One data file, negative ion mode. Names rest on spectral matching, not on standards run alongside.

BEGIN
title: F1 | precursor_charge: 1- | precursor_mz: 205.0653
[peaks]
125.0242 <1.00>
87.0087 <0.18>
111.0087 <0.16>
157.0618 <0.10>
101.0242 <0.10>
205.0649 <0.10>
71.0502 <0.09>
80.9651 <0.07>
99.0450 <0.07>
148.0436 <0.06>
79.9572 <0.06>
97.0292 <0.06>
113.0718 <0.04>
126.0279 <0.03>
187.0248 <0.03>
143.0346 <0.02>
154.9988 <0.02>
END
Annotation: The ion is C7H13N2O3S-. RT 1.6 min. CE 30.
Peak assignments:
205.0649 C7H13N2O3S- precursor
157.0618 C6H9N2O3- (CH4S lost)
148.0436 C5H10NO2S- (C2H3NO lost)
125.0242 C6H5O3- (CH8N2S lost)
111.0087 C5H3O3- (C2H10N2S lost)
101.0242 C4H5O3-
99.0450 C5H7O2-
97.0292 C5H5O2-
87.0087 C3H3O3-
80.9651 HO3S-
71.0502 C4H7O-

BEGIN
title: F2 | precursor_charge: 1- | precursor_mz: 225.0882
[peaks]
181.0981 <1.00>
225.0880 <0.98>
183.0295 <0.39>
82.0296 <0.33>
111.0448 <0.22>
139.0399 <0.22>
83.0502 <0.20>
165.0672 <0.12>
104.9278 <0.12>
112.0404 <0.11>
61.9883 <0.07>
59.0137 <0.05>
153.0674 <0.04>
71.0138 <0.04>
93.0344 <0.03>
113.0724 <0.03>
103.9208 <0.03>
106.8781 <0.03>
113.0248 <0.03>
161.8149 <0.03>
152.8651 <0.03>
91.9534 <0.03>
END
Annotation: The ion is C10H13N2O4-. Class: Carboxylic acids and derivatives. RT 3.0 min. CE 30.
Peak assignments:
225.0880 C10H13N2O4- precursor
181.0981 C9H13N2O2- (CO2 lost)
165.0672 C8H9N2O2- (C2H4O2 lost)
153.0674 C7H9N2O2- (C3H4O2 lost)
139.0399 C7H7O3- (C3H6N2O lost)
112.0404 C5H6NO2-
111.0448 C6H7O2-
83.0502 C5H7O-
82.0296 C4H4NO-
59.0137 C2H3O2-

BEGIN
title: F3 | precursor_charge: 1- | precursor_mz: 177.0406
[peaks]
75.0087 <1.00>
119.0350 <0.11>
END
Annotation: The ion is C6H9O6-. RT 1.9 min. CE 30.
Peak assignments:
119.0350 C4H7O4- (C2H2O2 lost)
75.0087 C2H3O3-

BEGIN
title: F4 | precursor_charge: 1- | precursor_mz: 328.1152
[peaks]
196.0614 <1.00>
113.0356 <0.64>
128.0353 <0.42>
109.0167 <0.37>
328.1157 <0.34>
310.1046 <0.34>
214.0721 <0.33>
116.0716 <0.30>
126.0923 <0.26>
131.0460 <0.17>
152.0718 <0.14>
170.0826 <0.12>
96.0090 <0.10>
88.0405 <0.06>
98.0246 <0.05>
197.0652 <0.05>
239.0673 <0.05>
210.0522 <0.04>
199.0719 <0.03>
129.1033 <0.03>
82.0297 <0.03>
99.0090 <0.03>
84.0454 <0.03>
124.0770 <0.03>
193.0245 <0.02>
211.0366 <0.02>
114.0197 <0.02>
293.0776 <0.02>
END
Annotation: The ion is C13H18N3O7-. RT 1.9 min. CE 30.
Peak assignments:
328.1157 C13H18N3O7- precursor
310.1046 C13H16N3O6- (H2O lost)
239.0673 C10H11N2O5- (C3H7NO2 lost)
214.0721 C9H12NO5-
196.0614 C9H10NO4-
170.0826 C8H12NO3-
152.0718 C8H10NO2-
131.0460 C4H7N2O3-
128.0353 C5H6NO3-
126.0923 C7H12NO-
116.0716 C5H10NO2-
113.0356 C4H5N2O2-
109.0167 C5H3NO2-•
98.0246 C4H4NO2-
96.0090 C4H2NO2-
88.0405 C3H6NO2-

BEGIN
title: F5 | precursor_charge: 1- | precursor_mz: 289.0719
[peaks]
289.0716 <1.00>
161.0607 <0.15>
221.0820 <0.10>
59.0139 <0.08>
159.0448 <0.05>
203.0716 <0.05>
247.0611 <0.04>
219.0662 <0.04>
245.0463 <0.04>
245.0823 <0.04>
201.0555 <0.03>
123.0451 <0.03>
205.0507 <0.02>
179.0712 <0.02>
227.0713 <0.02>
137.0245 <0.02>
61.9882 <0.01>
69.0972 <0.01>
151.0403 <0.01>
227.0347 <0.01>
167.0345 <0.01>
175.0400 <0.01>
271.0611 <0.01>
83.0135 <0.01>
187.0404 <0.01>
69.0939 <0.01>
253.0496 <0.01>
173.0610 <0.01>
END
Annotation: Ion C15H13O6-, likely [M-H]- of C15H14O6; structure open. RT 1.6 min. CE 30.
Chance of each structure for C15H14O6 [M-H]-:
0.07 epicatechin, Oc1cc(O)c2c(c1)OC(c1ccc(O)c(O)c1)C(O)C2
0.07 Oc1cc(O)c2c(c1)OC(c1cc(O)c(O)c(O)c1)CC2
0.07 3-(3,5-dihydroxyphenyl)-3,4-dihydro-2H-chromene-4,5,7-triol, Oc1cc(O)cc(C2COc3cc(O)cc(O)c3C2O)c1
0.79 not listed
Peak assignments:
289.0716 C15H13O6- precursor
271.0611 C15H11O5- (H2O lost)
253.0496 C15H9O4- (2 H2O lost)
247.0611 C13H11O5- (C2H2O lost)
245.0823 C14H13O4- (CO2 lost)
245.0463 C13H9O5- (C2H4O lost)
227.0713 C14H11O3- (CH2O3 lost)
227.0347 C13H7O4- (C2H6O2 lost)
219.0662 C12H11O4- (C3H2O2 lost)
205.0507 C11H9O4- (C4H4O2 lost)
203.0716 C12H11O3- (C3H2O3 lost)
201.0555 C12H9O3- (C3H4O3 lost)
187.0404 C11H7O3-
175.0400 C10H7O3-
173.0610 C11H9O2-
167.0345 C8H7O4-
161.0607 C10H9O2-
159.0448 C10H7O2-
151.0403 C8H7O3-
137.0245 C7H5O3-
123.0451 C7H7O2-
83.0135 C4H3O2-
59.0139 C2H3O2-

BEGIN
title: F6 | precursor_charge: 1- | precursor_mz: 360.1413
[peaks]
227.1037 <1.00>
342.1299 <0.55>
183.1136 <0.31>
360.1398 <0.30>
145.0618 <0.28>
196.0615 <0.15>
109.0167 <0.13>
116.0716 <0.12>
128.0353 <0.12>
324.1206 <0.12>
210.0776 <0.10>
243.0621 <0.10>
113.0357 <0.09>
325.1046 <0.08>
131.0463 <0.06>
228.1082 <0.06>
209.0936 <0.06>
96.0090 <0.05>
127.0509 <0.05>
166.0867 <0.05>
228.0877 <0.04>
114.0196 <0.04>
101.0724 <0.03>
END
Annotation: Ion C14H22N3O8-, likely [M-H]- of C14H23N3O8; structure open. RT 2.4 min. CE 30.
Chance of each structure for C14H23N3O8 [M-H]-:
0.30 Asp-Glu-Val, CC(C)C(NC(=O)C(CCC(=O)O)NC(=O)C(N)CC(=O)O)C(=O)O
0.07 Glu-Asp-Val, CC(C)C(NC(=O)C(CC(=O)O)NC(=O)C(N)CCC(=O)O)C(=O)O
0.63 not listed
Peak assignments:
360.1398 C14H22N3O8- precursor
342.1299 C14H20N3O7- (H2O lost)
325.1046 C14H17N2O7- (H2O + NH3 lost)
324.1206 C14H18N3O6- (2 H2O lost)
243.0621 C9H11N2O6-
228.0877 C10H14NO5-
227.1037 C10H15N2O4-
210.0776 C10H12NO4-
209.0936 C10H13N2O3-
196.0615 C9H10NO4-
183.1136 C9H15N2O2-
166.0867 C9H12NO2-
145.0618 C5H9N2O3-
131.0463 C4H7N2O3-
128.0353 C5H6NO3-
127.0509 C5H7N2O2-
116.0716 C5H10NO2-
113.0357 C4H5N2O2-
109.0167 C5H3NO2-•
96.0090 C4H2NO2-

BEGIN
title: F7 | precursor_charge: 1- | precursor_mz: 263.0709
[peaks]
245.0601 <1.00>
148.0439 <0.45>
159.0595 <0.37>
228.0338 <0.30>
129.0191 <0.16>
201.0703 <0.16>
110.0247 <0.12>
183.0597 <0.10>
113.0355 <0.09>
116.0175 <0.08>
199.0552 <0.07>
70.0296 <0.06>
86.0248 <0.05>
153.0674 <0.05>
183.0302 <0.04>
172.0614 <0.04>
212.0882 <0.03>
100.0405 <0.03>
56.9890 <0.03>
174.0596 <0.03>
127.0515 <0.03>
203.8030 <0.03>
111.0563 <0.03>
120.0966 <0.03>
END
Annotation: Ion C9H15N2O5S-, likely [M-H]- of C9H16N2O5S; structure open. Class: Carboxylic acids and derivatives. RT 1.9 min. CE 30.
Chance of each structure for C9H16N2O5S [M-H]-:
0.48 Asp-Met, CSCCC(NC(=O)C(N)CC(=O)O)C(=O)O
0.52 not listed
Peak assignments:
245.0601 C9H13N2O4S- (H2O lost)
228.0338 C9H10NO4S- (H2O + NH3 lost)
201.0703 C8H13N2O2S- (CH2O3 lost)
199.0552 C8H11N2O2S- (CH2O2 + H2O lost)
183.0597 C8H11N2OS- (CH4O4 lost)
183.0302 C8H7O5- (CH8N2S lost)
159.0595 C6H11N2OS-
153.0674 C7H9N2O2-
148.0439 C5H10NO2S-
129.0191 C5H5O4-
116.0175 C4H6NOS-
113.0355 C4H5N2O2-
110.0247 C5H4NO2-
86.0248 C3H4NO2-
70.0296 C3H4NO-

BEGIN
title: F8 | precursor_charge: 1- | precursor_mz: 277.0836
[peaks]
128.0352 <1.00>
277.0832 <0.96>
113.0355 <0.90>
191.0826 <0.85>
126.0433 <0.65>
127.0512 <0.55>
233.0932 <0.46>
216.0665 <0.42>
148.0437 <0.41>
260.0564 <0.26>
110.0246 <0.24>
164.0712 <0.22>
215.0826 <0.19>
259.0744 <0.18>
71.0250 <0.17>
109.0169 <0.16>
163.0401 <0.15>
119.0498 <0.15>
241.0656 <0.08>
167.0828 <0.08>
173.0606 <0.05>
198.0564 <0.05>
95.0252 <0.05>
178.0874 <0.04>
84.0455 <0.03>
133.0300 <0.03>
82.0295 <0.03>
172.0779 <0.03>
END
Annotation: Ion formula probably C13H13N2O5-. Class: Carboxylic acids and derivatives. RT 2.4 min. CE 30.
Peak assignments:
277.0832 C13H13N2O5- precursor
260.0564 C13H10NO5- (NH3 lost)
233.0932 C12H13N2O3- (CO2 lost)
216.0665 C12H10NO3- (CH3NO2 lost)
215.0826 C12H11N2O2- (CH2O3 lost)
198.0564 C12H8NO2- (CH5NO3 lost)
191.0826 C10H11N2O2- (C3H2O3 lost)
173.0606 C11H9O2-
164.0712 C9H10NO2-
163.0401 C9H7O3-
128.0352 C5H6NO3-
127.0512 C5H7N2O2-
126.0433 C5H6N2O2-•
119.0498 C8H7O-
113.0355 C4H5N2O2-
110.0246 C5H4NO2-
109.0169 C5H3NO2-•
95.0252 C4H3N2O-
71.0250 C2H3N2O-

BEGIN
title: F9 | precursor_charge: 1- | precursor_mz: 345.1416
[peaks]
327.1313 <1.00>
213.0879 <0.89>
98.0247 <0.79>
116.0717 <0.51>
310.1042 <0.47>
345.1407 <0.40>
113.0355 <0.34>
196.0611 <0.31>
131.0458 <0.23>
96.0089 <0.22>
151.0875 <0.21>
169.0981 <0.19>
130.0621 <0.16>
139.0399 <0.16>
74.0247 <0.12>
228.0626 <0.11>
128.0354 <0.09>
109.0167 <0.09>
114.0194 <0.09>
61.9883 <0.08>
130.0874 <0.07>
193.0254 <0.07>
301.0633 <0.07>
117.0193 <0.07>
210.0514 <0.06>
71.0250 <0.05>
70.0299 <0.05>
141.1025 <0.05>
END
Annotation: Ion C13H21N4O7-, likely [M-H]- of C13H22N4O7; structure open. RT 1.6 min. CE 30.
Chance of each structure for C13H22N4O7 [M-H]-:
0.21 Asn-Asp-Val, CC(C)C(NC(=O)C(CC(=O)O)NC(=O)C(N)CC(N)=O)C(=O)O
0.11 Asp-Asn-Val, CC(C)C(NC(=O)C(CC(N)=O)NC(=O)C(N)CC(=O)O)C(=O)O
0.68 not listed
Peak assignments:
345.1407 C13H21N4O7- precursor
327.1313 C13H19N4O6- (H2O lost)
310.1042 C13H16N3O6- (H2O + NH3 lost)
228.0626 C8H10N3O5-
213.0879 C9H13N2O4-
210.0514 C8H8N3O4-
196.0611 C9H10NO4-
169.0981 C8H13N2O2-
151.0875 C8H11N2O-
141.1025 C7H13N2O-
139.0399 C7H7O3-
131.0458 C4H7N2O3-
130.0874 C6H12NO2-
130.0621 C4H8N3O2-
128.0354 C5H6NO3-
117.0193 C4H5O4-
116.0717 C5H10NO2-
114.0194 C4H4NO3-
113.0355 C4H5N2O2-
98.0247 C4H4NO2-
96.0089 C4H2NO2-
74.0247 C2H4NO2-
71.0250 C2H3N2O-
70.0299 C3H4NO-

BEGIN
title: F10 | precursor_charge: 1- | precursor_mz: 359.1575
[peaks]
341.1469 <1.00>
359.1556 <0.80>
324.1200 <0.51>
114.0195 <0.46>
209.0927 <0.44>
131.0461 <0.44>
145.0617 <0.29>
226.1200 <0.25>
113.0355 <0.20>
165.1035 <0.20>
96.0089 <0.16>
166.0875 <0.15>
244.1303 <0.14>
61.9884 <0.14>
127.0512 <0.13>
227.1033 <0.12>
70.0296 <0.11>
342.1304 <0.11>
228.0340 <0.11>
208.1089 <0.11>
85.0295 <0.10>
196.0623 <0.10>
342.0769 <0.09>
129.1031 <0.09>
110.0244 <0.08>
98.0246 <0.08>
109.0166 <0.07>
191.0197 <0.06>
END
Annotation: The ion is C14H23N4O7-. RT 2.1 min. CE 30.
Peak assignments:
359.1556 C14H23N4O7- precursor
342.1304 C14H20N3O7- (NH3 lost)
341.1469 C14H21N4O6- (H2O lost)
324.1200 C14H18N3O6- (H2O + NH3 lost)
244.1303 C10H18N3O4-
227.1033 C10H15N2O4-
226.1200 C10H16N3O3-
209.0927 C10H13N2O3-
208.1089 C10H14N3O2-
196.0623 C9H10NO4-
191.0197 C6H7O7-
166.0875 C9H12NO2-
165.1035 C9H13N2O-
145.0617 C5H9N2O3-
131.0461 C4H7N2O3-
129.1031 C6H13N2O-
127.0512 C5H7N2O2-
114.0195 C4H4NO3-
113.0355 C4H5N2O2-
110.0244 C5H4NO2-
98.0246 C4H4NO2-
96.0089 C4H2NO2-
85.0295 C4H5O2-
70.0296 C3H4NO-

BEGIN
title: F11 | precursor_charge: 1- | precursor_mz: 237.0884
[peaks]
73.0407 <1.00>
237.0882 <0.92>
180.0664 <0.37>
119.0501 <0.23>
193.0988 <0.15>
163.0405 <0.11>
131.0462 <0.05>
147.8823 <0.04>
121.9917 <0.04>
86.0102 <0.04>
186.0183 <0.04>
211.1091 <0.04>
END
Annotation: C11H14N2O4, seen as [M-H]-. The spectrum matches Gly-Tyr, c1(CC(NC(=O)CN)C(=O)O)ccc(O)cc1 (MSI level 2). RT 2.1 min. CE 30.
Peak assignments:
237.0882 C11H13N2O4- precursor
193.0988 C10H13N2O2- (CO2 lost)
180.0664 C9H10NO3- from *NC(Cc1ccc(O)cc1)C(=O)O
163.0405 C9H7O3- from *C(Cc1ccc(O)cc1)C(=O)O
131.0462 C4H7N2O3- from *C(NC(=O)CN)C(=O)O
119.0501 C8H7O-
73.0407 C2H5N2O-

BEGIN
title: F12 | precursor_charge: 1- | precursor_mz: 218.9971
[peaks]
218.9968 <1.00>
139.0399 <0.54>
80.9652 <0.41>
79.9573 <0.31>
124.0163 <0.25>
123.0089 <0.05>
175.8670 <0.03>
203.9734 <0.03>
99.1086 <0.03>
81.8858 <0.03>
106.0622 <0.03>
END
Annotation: Ion C7H7O6S-, likely [M-H]- of C7H8O6S; structure open. Class: Organic sulfuric acids and derivatives. RT 2.1 min. CE 30.
Chance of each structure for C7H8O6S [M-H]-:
0.13 COc1cc(OS(=O)(=O)O)ccc1O (in silico)
0.09 (4-hydroxy-2-methoxyphenyl) hydrogen sulfate, COc1cc(O)ccc1OS(=O)(=O)O
0.06 2-methylpyrogallol sulfate, COc1c(O)cccc1OS(=O)(=O)O
0.72 not listed
Peak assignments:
218.9968 C7H7O6S- precursor
139.0399 C7H7O3- (SO3 lost)
124.0163 C6H4O3-•
80.9652 HO3S-

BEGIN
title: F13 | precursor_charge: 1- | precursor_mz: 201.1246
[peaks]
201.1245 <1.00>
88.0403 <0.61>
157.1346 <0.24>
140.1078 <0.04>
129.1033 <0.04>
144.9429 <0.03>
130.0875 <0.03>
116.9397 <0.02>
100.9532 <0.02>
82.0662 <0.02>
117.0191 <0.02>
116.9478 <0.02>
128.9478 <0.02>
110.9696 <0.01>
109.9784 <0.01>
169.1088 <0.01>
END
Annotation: Ion C9H17N2O3-, likely [M-H]- of C9H18N2O3; structure open. RT 1.9 min. CE 30.
Peak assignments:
201.1245 C9H17N2O3- precursor
157.1346 C8H17N2O- (CO2 lost)
140.1078 C8H14NO- (CH3NO2 lost)
130.0875 C6H12NO2- (C3H5NO lost)
129.1033 C6H13N2O- (C3H4O2 lost)
88.0403 C3H6NO2-

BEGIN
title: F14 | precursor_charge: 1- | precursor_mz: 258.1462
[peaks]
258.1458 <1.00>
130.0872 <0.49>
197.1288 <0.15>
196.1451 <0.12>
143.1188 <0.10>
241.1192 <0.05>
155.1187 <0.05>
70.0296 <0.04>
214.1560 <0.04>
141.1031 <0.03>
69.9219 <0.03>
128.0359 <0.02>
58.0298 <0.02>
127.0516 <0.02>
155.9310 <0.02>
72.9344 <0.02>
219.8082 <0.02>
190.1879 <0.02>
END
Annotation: Ion C11H20N3O4-, likely [M-H]- of C11H21N3O4; structure open. RT 2.9 min. CE 30.
Peak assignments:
258.1458 C11H20N3O4- precursor
241.1192 C11H17N2O4- (NH3 lost)
214.1560 C10H20N3O2- (CO2 lost)
197.1288 C10H17N2O2- (CH3NO2 lost)
196.1451 C10H18N3O- (CH2O3 lost)
155.1187 C8H15N2O-
143.1188 C7H15N2O-
141.1031 C7H13N2O-
130.0872 C6H12NO2-
128.0359 C5H6NO3-
127.0516 C5H7N2O2-
70.0296 C3H4NO-
58.0298 C2H4NO-

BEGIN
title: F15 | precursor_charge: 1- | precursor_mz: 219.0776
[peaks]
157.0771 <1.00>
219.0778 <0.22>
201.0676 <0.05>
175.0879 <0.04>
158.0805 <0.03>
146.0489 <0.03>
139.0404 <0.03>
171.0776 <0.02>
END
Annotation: Ion C11H11N2O3-, likely [M-H]- of C11H12N2O3; structure open. RT 1.8 min. CE 30.
Chance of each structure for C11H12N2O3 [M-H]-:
0.30 O=C(O)C1CC2(O)c3ccccc3NC2N1
0.20 Oxindolylalanine, NC(CC1C(=O)Nc2ccccc21)C(=O)O
0.06 O=C(O)C1CC2c3ccccc3NOC2N1
0.44 not listed
Peak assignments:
219.0778 C11H11N2O3- precursor
201.0676 C11H9N2O2- (H2O lost)
157.0771 C10H9N2- (CH2O3 lost)

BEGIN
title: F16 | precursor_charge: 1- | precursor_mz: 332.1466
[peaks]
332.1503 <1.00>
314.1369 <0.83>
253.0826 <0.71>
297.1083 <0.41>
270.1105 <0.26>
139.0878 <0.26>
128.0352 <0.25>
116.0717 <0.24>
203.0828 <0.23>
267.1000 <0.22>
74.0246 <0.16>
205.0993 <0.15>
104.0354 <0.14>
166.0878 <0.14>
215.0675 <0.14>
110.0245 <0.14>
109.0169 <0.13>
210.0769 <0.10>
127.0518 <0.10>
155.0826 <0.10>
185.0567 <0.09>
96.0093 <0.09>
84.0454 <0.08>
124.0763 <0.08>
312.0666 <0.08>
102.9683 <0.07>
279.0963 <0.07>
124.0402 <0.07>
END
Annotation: No confident match or formula. RT 2.2 min. CE 30.

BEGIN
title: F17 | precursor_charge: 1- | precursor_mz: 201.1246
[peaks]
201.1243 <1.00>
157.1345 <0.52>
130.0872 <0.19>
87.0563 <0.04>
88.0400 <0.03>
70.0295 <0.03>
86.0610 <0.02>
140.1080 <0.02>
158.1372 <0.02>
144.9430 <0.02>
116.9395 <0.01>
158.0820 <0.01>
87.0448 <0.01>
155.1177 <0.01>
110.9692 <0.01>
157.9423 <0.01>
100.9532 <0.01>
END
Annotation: Ion C9H17N2O3-, likely [M-H]- of C9H18N2O3; structure open. RT 2.9 min. CE 30.
Chance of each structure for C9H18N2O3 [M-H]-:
0.16 Ala-Ile, CCC(C)C(NC(=O)C(C)N)C(=O)O
0.13 Ala-Leu, CC(C)CC(NC(=O)C(C)N)C(=O)O
0.71 not listed
Peak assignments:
201.1243 C9H17N2O3- precursor
157.1345 C8H17N2O- (CO2 lost)
140.1080 C8H14NO- (CH3NO2 lost)
130.0872 C6H12NO2- (C3H5NO lost)
88.0400 C3H6NO2-
87.0563 C3H7N2O-
86.0610 C4H8NO-
70.0295 C3H4NO-

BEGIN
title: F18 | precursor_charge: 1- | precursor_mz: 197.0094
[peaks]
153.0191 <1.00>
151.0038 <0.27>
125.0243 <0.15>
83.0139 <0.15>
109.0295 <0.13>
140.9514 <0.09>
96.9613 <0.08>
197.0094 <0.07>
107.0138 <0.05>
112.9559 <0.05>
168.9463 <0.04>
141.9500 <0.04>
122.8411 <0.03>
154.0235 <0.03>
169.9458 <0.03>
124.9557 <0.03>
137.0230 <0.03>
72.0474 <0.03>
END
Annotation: The ion is C8H5O6-. RT 2.5 min. CE 30.
Peak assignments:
197.0094 C8H5O6- precursor
153.0191 C7H5O4- (CO2 lost)
125.0243 C6H5O3- (C2O3 lost)
109.0295 C6H5O2- (C2O4 lost)
83.0139 C4H3O2-

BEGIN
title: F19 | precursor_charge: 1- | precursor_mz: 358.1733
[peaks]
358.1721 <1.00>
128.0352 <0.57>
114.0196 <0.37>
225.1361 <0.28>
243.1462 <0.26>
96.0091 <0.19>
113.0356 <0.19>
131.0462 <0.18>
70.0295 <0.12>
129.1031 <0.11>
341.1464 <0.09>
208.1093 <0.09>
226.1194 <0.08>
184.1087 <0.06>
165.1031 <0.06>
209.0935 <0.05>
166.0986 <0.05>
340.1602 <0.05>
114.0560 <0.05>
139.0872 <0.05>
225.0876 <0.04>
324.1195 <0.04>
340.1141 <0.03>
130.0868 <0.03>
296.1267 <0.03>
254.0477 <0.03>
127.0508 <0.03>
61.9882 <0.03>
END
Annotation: Ion C14H24N5O6-, likely [M-H]- of C14H25N5O6; structure open. Class: Polypeptides. RT 1.6 min. CE 30.
Peak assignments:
358.1721 C14H24N5O6- precursor
341.1464 C14H21N4O6- (NH3 lost)
243.1462 C10H19N4O3-
226.1194 C10H16N3O3-
225.1361 C10H17N4O2-
225.0876 C10H13N2O4-
209.0935 C10H13N2O3-
208.1093 C10H14N3O2-
184.1087 C8H14N3O2-
166.0986 C8H12N3O-
165.1031 C9H13N2O-
139.0872 C7H11N2O-
131.0462 C4H7N2O3-
130.0868 C6H12NO2-
129.1031 C6H13N2O-
128.0352 C5H6NO3-
127.0508 C5H7N2O2-
114.0560 C5H8NO2-
114.0196 C4H4NO3-
113.0356 C4H5N2O2-
96.0091 C4H2NO2-
70.0295 C3H4NO-

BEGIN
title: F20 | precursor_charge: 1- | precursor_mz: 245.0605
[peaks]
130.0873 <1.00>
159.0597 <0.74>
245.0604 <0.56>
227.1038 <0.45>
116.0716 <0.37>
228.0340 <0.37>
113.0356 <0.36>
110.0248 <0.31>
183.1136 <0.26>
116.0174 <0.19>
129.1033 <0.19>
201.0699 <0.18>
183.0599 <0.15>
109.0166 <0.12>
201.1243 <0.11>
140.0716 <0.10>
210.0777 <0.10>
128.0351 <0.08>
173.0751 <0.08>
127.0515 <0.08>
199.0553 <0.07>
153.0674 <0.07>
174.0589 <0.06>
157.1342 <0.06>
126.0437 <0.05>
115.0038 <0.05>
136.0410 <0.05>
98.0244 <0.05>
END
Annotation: The ion is C9H13N2O4S-. RT 1.8 min. CE 30.
Peak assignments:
245.0604 C9H13N2O4S- precursor
228.0340 C9H10NO4S- (NH3 lost)
201.0699 C8H13N2O2S- (CO2 lost)
199.0553 C8H11N2O2S- (CH2O2 lost)
183.0599 C8H11N2OS- (CH2O3 lost)
174.0589 C7H12NO2S- (C2HNO2 lost)
173.0751 C7H13N2OS- (C2O3 lost)
159.0597 C6H11N2OS- (C3H2O3 lost)
153.0674 C7H9N2O2- (C2H4O2S lost)
140.0716 C7H10NO2-
136.0410 C7H6NO2-
130.0873 C6H12NO2-
129.1033 C6H13N2O-
128.0351 C5H6NO3-
127.0515 C5H7N2O2-
116.0716 C5H10NO2-
116.0174 C4H6NOS-
115.0038 C4H3O4-
113.0356 C4H5N2O2-
110.0248 C5H4NO2-
109.0166 C5H3NO2-•
98.0244 C4H4NO2-

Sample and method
Mass spectrometer: Thermo Scientific Q Exactive Plus
